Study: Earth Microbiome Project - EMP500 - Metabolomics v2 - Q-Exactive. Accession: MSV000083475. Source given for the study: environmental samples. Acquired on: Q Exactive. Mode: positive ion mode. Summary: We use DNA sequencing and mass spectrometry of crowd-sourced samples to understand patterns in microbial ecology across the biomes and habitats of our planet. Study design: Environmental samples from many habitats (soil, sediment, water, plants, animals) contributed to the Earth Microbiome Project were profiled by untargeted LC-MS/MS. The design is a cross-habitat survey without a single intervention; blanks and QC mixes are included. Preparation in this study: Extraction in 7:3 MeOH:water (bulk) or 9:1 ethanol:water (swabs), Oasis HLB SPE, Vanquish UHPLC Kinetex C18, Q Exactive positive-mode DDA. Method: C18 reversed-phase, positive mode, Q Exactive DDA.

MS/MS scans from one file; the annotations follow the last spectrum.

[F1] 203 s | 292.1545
strong (>30%): 174.091 [C11H12NO+ loss of C5H10O3] 230.154 [C15H20NO+ loss of CH2O3] 292.154 [C16H22NO4+ (precursor)]
medium (5-30%): 70.065 [C4H8N+] 72.081 [C4H10N+] 84.045 [C4H6NO+] 86.096 [C5H12N+] 110.071 120.081 [C8H10N+ loss of C8H12O4] 130.065 [C9H8N+ loss of C7H14O4] 136.076 [C8H10NO+ loss of C8H12O3] 138.055 [C7H8NO2+ loss of C9H14O2] 186.092 [C12H12NO+ loss of C4H10O3] 202.159 [C14H20N+ loss of C2H2O4] 228.139 [C15H18NO+ loss of CH2O2 + H2O] 246.148 [C15H20NO2+ loss of CH2O2] 248.166 274.144 [C16H20NO3+ loss of H2O]
[F2] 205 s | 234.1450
strong (>30%): 84.081 [C5H10N+ loss of C4H10N2O4] 129.102 [C6H13N2O+ loss of C3H7NO3] 130.086 [C6H12NO2+ loss of C3H8N2O2] 147.113 [C6H15N2O2+ loss of C3H5NO2] 234.145 [C9H20N3O4+ (precursor)]
medium (5-30%): 60.045 [C2H6NO+ loss of C7H14N2O3] 84.960 86.097 [C5H12N+ loss of C4H8N2O4] 101.107 [C5H13N2+ loss of C4H7NO4] 199.108 [C9H15N2O3+ loss of H2O + NH3] 216.134 [C9H18N3O3+ loss of H2O]
weak (<5%): 70.065 [C4H8N+ loss of C5H12N2O4] 72.081 120.081 171.113 [C8H15N2O2+ loss of CH5NO2] 210.950 216.950 217.118
[F3] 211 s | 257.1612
strong (>30%): 70.065 [C4H8N+ loss of C7H13N3O3] 83.060 [C4H7N2+ loss of C7H14N2O3] 84.081 [C5H10N+ loss of C6H11N3O3] 110.071 [C5H8N3+ loss of C6H13NO3] 129.066 [C5H9N2O2+ loss of C6H12N2O] 129.102 [C6H13N2O+ loss of C5H8N2O2] 156.077 [C6H10N3O2+ loss of C5H11NO] 239.150 [C11H19N4O2+ loss of H2O] 257.161 [C11H21N4O3+ (precursor)]
medium (5-30%): 72.081 [C4H10N+ loss of C7H11N3O3] 84.960 86.060 [C4H8NO+ loss of C7H13N3O2] 86.096 [C5H12N+ loss of C6H9N3O3] 114.055 [C5H8NO2+ loss of C6H13N3O] 175.119 [C6H15N4O2+ loss of C5H6O] 216.951 234.961 239.114
[F4] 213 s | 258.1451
strong (>30%): 84.081 [C5H10N+ loss of C6H10N2O4] 84.960 129.102 [C6H13N2O+ loss of C5H7NO3] 216.951 234.961 258.145 [C11H20N3O4+ (precursor)]
medium (5-30%): 70.065 [C4H8N+ loss of C7H12N2O4] 72.081 [C4H10N+ loss of C7H10N2O4] 84.044 [C4H6NO+ loss of C7H14N2O3] 86.096 [C5H12N+ loss of C6H8N2O4] 102.055 [C4H8NO2+ loss of C7H12N2O2] 110.071 [C5H8N3+ loss of C6H12O4] 120.081 [C8H10N+ loss of C3H10N2O4] 130.087 [C6H12NO2+ loss of C5H8N2O2] 147.113 [C6H15N2O2+ loss of C5H5NO2] 157.098 [C7H13N2O2+ loss of C4H7NO2] 222.124 [C11H16N3O2+ loss of 2 H2O] 240.134 [C11H18N3O3+ loss of H2O]
[F5] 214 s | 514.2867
strong (>30%): 70.065 [C4H8N+] 86.097 [C5H12N+] 231.098 [C9H15N2O5+]
medium (5-30%): 335.237
weak (<5%): 72.081 76.088 118.889 120.081 121.112 126.022 136.075 171.112 185.096 215.139 253.156 347.398 460.249
[F6] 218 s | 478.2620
strong (>30%): 126.022 [C2H8NO3S+] 208.064 [C7H14NO4S+] 335.237 [C24H31O+ loss of C2H9NO4S] 460.252 [C26H38NO4S+ loss of H2O] 478.263 [C26H40NO5S+ (precursor)]
medium (5-30%): 70.065 [C4H8N+] 86.096 [C5H12N+] 120.081 [C8H10N+] 157.101 [C12H13+] 197.132 [C15H17+] 199.148 [C15H19+] 209.132 [C16H17+] 211.147 [C16H19+] 225.163 [C17H21+] 227.143 [C16H19O+] 253.159 [C18H21O+] 317.227 [C24H29+ loss of C2H11NO5S] 353.247 [C24H33O2+ loss of C2H7NO3S]
[F7] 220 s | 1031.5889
strong (>30%): 126.022 [C2H8NO3S+] 337.253 462.267 [C26H40NO4S+]
medium (5-30%): 159.117 [C12H15+] 185.132 [C14H17+] 199.148 [C15H19+] 208.064 [C7H14NO4S+] 209.132 213.164 [C16H21+] 227.143 [C16H19O+] 227.178 241.195 [C18H25+] 319.242 480.278 [C26H42NO5S+]
weak (<5%): 145.101 [C11H13+] 211.149 [C16H19+] 225.164 [C17H21+] 498.288 [C26H44NO6S+]
[F8] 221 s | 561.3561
strong (>30%): 126.022 [C2H8NO3S+] 337.253 [C16H37N2O3S+] 462.267 [C26H40NO4S+ loss of C2H13NO3]
medium (5-30%): 70.065 [C4H8N+] 86.097 [C5H12N+] 129.102 [C6H13N2O+] 159.117 [C12H15+] 199.148 [C15H19+] 208.064 [C7H14NO4S+] 209.132 213.164 [C16H21+] 227.143 [C16H19O+] 227.178 319.242 [C16H35N2O2S+] 480.278 [C26H42NO5S+ loss of C2H11NO2]
weak (<5%): 159.091 [C10H11N2+] 211.148 [C16H19+] 498.289 [C26H44NO6S+ loss of C2H9NO]
[F9] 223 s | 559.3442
strong (>30%): 86.097 [C5H12N+] 297.156 [C13H21N4O4+]
medium (5-30%): 72.081 [C4H10N+] 155.118 [C8H15N2O+] 171.113 [C8H15N2O2+] 173.129 [C8H17N2O2+] 201.123 [C9H17N2O3+] 202.082 [C7H12N3O4+] 228.134 [C10H18N3O3+] 240.134 [C11H18N3O3+] 245.186 [C12H25N2O3+] 269.161 [C12H21N4O3+] 287.171 [C12H23N4O4+] 315.166 [C13H23N4O5+] 382.244 400.255 [C18H34N5O5+ loss of C7H13NO3] 410.239 [C19H32N5O5+ loss of C6H15NO3] 428.251
[F10] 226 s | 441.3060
strong (>30%): 70.065 [C4H8N+] 229.155 [C11H21N2O3+]
medium (5-30%): 72.081 [C4H10N+] 84.081 [C5H10N+] 86.096 [C5H12N+] 120.081 129.102 [C6H13N2O+] 166.086 169.134 [C9H17N2O+] 183.149 [C10H19N2O+] 185.165 [C10H21N2O+] 197.128 [C10H17N2O2+] 211.144 [C11H19N2O2+] 213.159 215.139 [C10H19N2O3+]
weak (<5%): 136.075 328.222 [C16H30N3O4+ loss of C6H11NO] 441.309 [C22H41N4O5+ (precursor)]
[F11] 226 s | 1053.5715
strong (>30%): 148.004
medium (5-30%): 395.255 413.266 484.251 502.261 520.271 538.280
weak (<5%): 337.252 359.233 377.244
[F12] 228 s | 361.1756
strong (>30%): 144.081 [C10H10N+] 158.096 [C11H12N+] 188.070 [C11H10NO2+ loss of C8H15NO3] 214.086 [C13H12NO2+ loss of C6H13NO3] 231.113 [C13H15N2O2+ loss of C6H10O3] 242.154 [C16H20NO+ loss of C3H5NO4] 270.149 [C17H20NO2+ loss of C2H5NO3] 288.159 [C17H22NO3+ loss of C2H3NO2]
medium (5-30%): 57.070 [C4H9+] 85.065 [C5H9O+] 130.065 [C9H8N+] 146.060 [C9H8NO+] 156.081 [C11H10N+] 168.081 [C12H10N+ loss of C7H15NO5] 196.076 [C13H10NO+ loss of C6H15NO4] 252.138 [C17H18NO+ loss of C2H7NO4] 343.165 [C19H23N2O4+ loss of H2O] 361.175 [C19H25N2O5+ (precursor)]
[F13] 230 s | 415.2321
strong (>30%): 86.096 [C5H12N+]
medium (5-30%): 70.065 [C4H8N+] 143.118 [C7H15N2O+] 159.092 [C10H11N2+] 170.060 [C11H8NO+] 171.113 [C8H15N2O2+] 199.180 [C11H23N2O+] 229.155 [C11H21N2O3+ loss of C11H10N2O] 245.186 [C12H25N2O3+ loss of C10H6N2O] 284.197 [C14H26N3O3+ loss of C8H5NO]
weak (<5%): 72.081 130.065 132.102 227.175
[F14] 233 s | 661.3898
strong (>30%): 70.065 [C4H8N+] 86.096 [C5H12N+] 120.081 [C8H10N+] 415.255 [C19H35N4O6+]
medium (5-30%): 72.081 [C4H10N+] 155.082 [C7H11N2O2+] 157.096 [C7H13N2O2+] 167.081 [C8H11N2O2+] 173.128 [C8H17N2O2+] 185.092 [C8H13N2O3+] 200.139 [C9H18N3O2+] 201.123 [C9H17N2O3+] 217.134 [C13H17N2O+] 219.149 [C13H19N2O+] 231.170 [C11H23N2O3+] 245.128 [C14H17N2O2+] 280.165 [C14H22N3O3+] 298.177 [C14H24N3O4+]
[F15] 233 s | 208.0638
strong (>30%): 126.022 [C2H8NO3S+ loss of C5H6O] 208.064 [C7H14NO4S+ (precursor)]
medium (5-30%): 55.055 [C4H7+ loss of C3H7NO4S] 193.101
weak (<5%): 83.049 108.011
[F16] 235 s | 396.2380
strong (>30%): 85.028 [C4H5O2+] 232.118 [C10H18NO5+ loss of C11H16O] 396.238 [C21H34NO6+ (precursor)]
medium (5-30%): 57.034 [C3H5O+] 60.081 [C3H10N+] 79.054 [C6H7+] 86.096 [C5H12N+] 91.054 [C7H7+] 93.070 [C7H9+] 95.086 [C7H11+] 105.070 [C8H9+] 117.070 [C9H9+] 119.086 [C9H11+] 123.080 [C8H11O+] 144.102 [C7H14NO2+] 173.044 [C7H9O5+]
weak (<5%): 81.070 [C6H9+] 175.111 [C12H15O+]
[F17] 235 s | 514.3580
strong (>30%): 86.097 [C5H12N+] 143.118 [C7H15N2O+] 185.165 [C10H21N2O+] 213.160 [C11H21N2O2+] 270.181 [C13H24N3O3+]
medium (5-30%): 70.065 [C4H8N+] 72.081 [C4H10N+] 132.102 [C6H14NO2+] 171.113 [C8H15N2O2+] 355.270 [C18H35N4O3+ loss of C7H13NO3] 383.265 [C19H35N4O4+ loss of C6H13NO2]
weak (<5%): 120.081 136.076 229.155 245.186 [C12H25N2O3+] 281.224 284.197 [C14H26N3O3+] 302.207 [C14H28N3O4+]
[F18] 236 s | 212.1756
strong (>30%): 152.143 [C10H18N+ loss of CH4N2O] 170.154 [C10H20NO+ loss of CH2N2] 212.175 [C11H22N3O+ (precursor)]
weak (<5%): 70.065
[F19] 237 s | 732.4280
strong (>30%): 70.065 [C4H8N+] 86.096 [C5H12N+] 120.081 [C8H10N+] 167.081 [C8H11N2O2+] 185.092 [C8H13N2O3+] 280.165 [C14H22N3O3+] 415.255 [C19H35N4O6+]
medium (5-30%): 72.081 [C4H10N+] 143.118 [C7H15N2O+] 157.097 [C7H13N2O2+] 171.112 [C8H15N2O2+] 173.128 [C8H17N2O2+] 201.123 [C9H17N2O3+] 217.133 [C13H17N2O+] 231.170 [C11H23N2O3+] 245.129 [C14H17N2O2+] 298.176 [C14H24N3O4+] 314.150 [C17H20N3O3+]
[F20] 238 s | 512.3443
strong (>30%): 70.065 [C4H8N+] 86.097 [C5H12N+] 229.155 [C11H21N2O3+]
medium (5-30%): 72.081 [C4H10N+] 143.118 [C7H15N2O+] 171.113 [C8H15N2O2+] 183.149 [C10H19N2O+]
weak (<5%): 59.993 69.070 119.838 120.081 [C8H10N+] 155.081 180.136 187.961 255.909 342.236 [C12H32N5O6+ loss of C13H14] 435.772

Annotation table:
F1 (292.1545): C16H22NO4+; most likely C16H21NO4 as [M+H]+. No structure assigned.
F2 (234.1450): C9H20N3O4+; most likely C9H19N3O4 as [M+H]+. No structure assigned. Class: Carboxylic acids and derivatives. Estimated probability 0.98.
Chance of each structure for C9H19N3O4 [M+H]+: Seryl-lysine, NCCCCC(NC(=O)C(N)CO)C(=O)O: 0.60; none of these: 0.40
F3 (257.1612): Ion formula C11H21N4O3+; adduct and structure open. Another ion of the same compound would help confirm this. Estimated probability 0.95.
F4 (258.1451): Ion formula C11H20N3O4+; adduct and structure open. Class: Carboxylic acids and derivatives. Estimated probability 1.00.
Chance of each structure: H-Glu-Lys-OH, NCCCCC(NC(=O)C(N)CCC(=O)O)C(=O)O as [M+H-H2O]+: 0.17; PyroGlu-Lys, NCCCCC(NC(=O)C1CCC(=O)N1)C(=O)O as [M+H]+: 0.05; none of these: 0.78
F5 (514.2867): C23H40N5O8+; most likely C23H39N5O8 as [M+H]+. No structure assigned. Class: Polypeptides. Estimated probability 0.98.
F6 (478.2620): Ion formula C26H40NO5S+; adduct and structure open. Class: Steroids and steroid derivatives.
F7 (1031.5889): Ion formula C52H91N2O14S2+; adduct and structure open. Class: Steroids and steroid derivatives. Estimated probability 1.00.
Chance of each structure for C26H45NO7S [2M+H]+: Taurocholic acid, CC(CCC(=O)NCCS(=O)(=O)O)C1CCC2C3C(O)CC4CC(O)CCC4(C)C3CC(O)C12C: 0.30; none of these: 0.70
F8 (561.3561): C28H53N2O7S+; most likely C28H49NO7S as [M+NH4]+. No structure assigned. Estimated probability 0.73.
F9 (559.3442): C25H47N6O8+; most likely C25H46N6O8 as [M+H]+. No structure assigned. Class: Carboxylic acids and derivatives. Estimated probability 0.99.
F10 (441.3060): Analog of diprotin A (CCC(C)C(N)C(=O)N1CCCC1C(=O)NC(C(=O)O)C(C)CC); mass difference +99.0684, +C5H9NO. Ion C22H41N4O5+, neutral C22H40N4O5. Probably a valine-size residue added; the site is not known. The scaffold is a hypothesis.
F11 (1053.5715): Ion formula C52H90N2NaO14S2+; adduct and structure open. Estimated probability 1.00.
Chance of each structure for C26H45NO7S [2M+Na]+: Taurocholic acid, CC(CCC(=O)NCCS(=O)(=O)O)C1CCC2C3C(O)CC4CC(O)CCC4(C)C3CC(O)C12C: 0.30; taurohyocholic acid, CC(CCC(=O)NCCS(=O)(=O)O)C1CCC2C3C(O)C(O)C4CC(O)CCC4(C)C3CCC12C: 0.06; CC(CCC(=O)NCCS(=O)(=O)O)C1CCC2C3(O)CCC4CC(O)CCC4(C)C3CC(O)C12C: 0.03; none of these: 0.61
F12 (361.1756): C19H25N2O5+; most likely C19H24N2O5 as [M+H]+. No structure assigned. Class: Carboxylic acids and derivatives.
Chance of each structure for C19H24N2O5 [M+H]+: O=C(O)C(O)CCCCCC1NC(C(=O)O)Cc2c1[nH]c1ccccc21 (in silico): 0.10; none of these: 0.90
F13 (415.2321): C22H31N4O4+; most likely C22H30N4O4 as [M+H]+. No structure assigned. Estimated probability 0.96.
Chance of each structure for C22H30N4O4 [M+H]+: CCC(C)C(NC(=O)C1CCCN1C(=O)C(N)Cc1c[nH]c2ccccc12)C(=O)O: 0.49; CC(C)CC(NC(=O)C1CCCN1C(=O)C(N)Cc1c[nH]c2ccccc12)C(=O)O: 0.05; none of these: 0.46
F14 (661.3898): C33H53N6O8+; most likely C33H52N6O8 as [M+H]+. No structure assigned. Class: Polypeptides. Estimated probability 0.92.
Chance of each structure for C33H52N6O8 [M+H]+: CCC(C)C(NC(=O)C(CO)NC(=O)C1CCCN1C(=O)C(Cc1ccccc1)NC(=O)C(N)C(C)C)C(=O)NC(C(=O)O)C(C)C (in silico): 0.16; CC(C)CC(NC(=O)C(CO)NC(=O)C1CCCN1C(=O)C(Cc1ccccc1)NC(=O)C(N)C(C)C)C(=O)NC(C(=O)O)C(C)C (in silico): 0.03; none of these: 0.81
F15 (208.0638): Ion formula C7H14NO4S+; adduct and structure open. Estimated probability 1.00.
Chance of each structure: C=CCCC(=O)NCCS(=O)(=O)O as [M+H]+ (in silico): 0.08; 2-(4-hydroxypentanoylamino)ethanesulfonic acid, CC(O)CCC(=O)NCCS(=O)(=O)O as [M+H-H2O]+: 0.04; none of these: 0.88
F16 (396.2380): Lipid: CAR 14:4;O2 (C21H33NO6, [M+H]+).
F17 (514.3580): C25H48N5O6+; most likely C25H47N5O6 as [M+H]+. No structure assigned. Class: Carboxylic acids and derivatives.
F18 (212.1756): C11H22N3O+; most likely C11H21N3O as [M+H]+. No structure assigned.
F19 (732.4280): C36H58N7O9+; most likely C36H57N7O9 as [M+H]+. No structure assigned. Estimated probability 0.96.
F20 (512.3443): C25H46N5O6+; most likely C25H45N5O6 as [M+H]+. No structure assigned.
